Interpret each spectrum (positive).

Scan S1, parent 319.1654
strong (>30%): 124.076 [C7H10NO+] 180.102 [C10H14NO2+] 194.081 [C10H12NO3+] 196.097 [C10H14NO3+] 257.164 [C16H21N2O+ (CH2O3 lost)] 301.154 [C17H21N2O3+ (H2O lost)] 319.166 [C17H23N2O4+ (precursor)]
medium (5-30%): 70.065 [C4H8N+] 89.060 241.097 [C14H13N2O2+ (C3H10O2 lost)]
Call: C17H23N2O4+; most likely C17H22N2O4 as [M+H]+. No structure assigned. (p = 0.77). Eluted at 3.1 min.
Possible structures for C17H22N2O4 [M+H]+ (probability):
  CCc1c(Cc2[nH]c(C(=O)O)c(C)c2CC)[nH]c(C(=O)O)c1C (0.14)
  something else (0.86)

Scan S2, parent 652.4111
strong (>30%): 89.060 [C4H9O2+] 133.086 [C6H13O3+]
medium (5-30%): 87.044 [C4H7O2+] 177.112 [C8H17O4+]
weak (<5%): 73.065 [C4H9O+] 90.063 107.070 131.070 [C6H11O3+] 175.097 [C8H15O4+] 447.347
Call: Formula C28H58O15, ion [M+NH4]+. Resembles HO-PEG14-OH (OCCOCCOCCOCCOCCOCCOCCOCCOCCOCCOCCOCCOCCOCCO) but not peak for peak; possibly an isomer. Eluted at 3.1 min.

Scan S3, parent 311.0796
strong (>30%): 108.044 [C6H6NO+] 156.011 [C6H6NO2S+] 156.077 [C6H10N3O2+] 311.080 [C12H15N4O4S+ (precursor)]
medium (5-30%): 92.049 [C6H6N+] 218.023 [C6H8N3O4S+ (C6H7N lost)] 245.103 [C12H13N4O2+ (H2O2S lost)]
weak (<5%): 154.061 [C6H8N3O2+] 155.069 230.080
Call: C12H14N4O4S, seen as [M+H]+. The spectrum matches Sulfadimethoxine, n1c(NS(=O)(=O)c2ccc(N)cc2)cc(OC)nc1OC (MSI level 2). Could also be Sulfadoxine (COc1ncnc(NS(=O)(=O)c2ccc(N)cc2)c1OC). Eluted at 3.6 min.

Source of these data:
Organism: Homo sapiens
Mass spectrometer: Q Exactive
Method: C18 RP UHPLC positive, Q Exactive
Treatment: stored dry (no buffer)
Material: stool
Title: Neurogerm Core buffer-stored samples.
Keywords: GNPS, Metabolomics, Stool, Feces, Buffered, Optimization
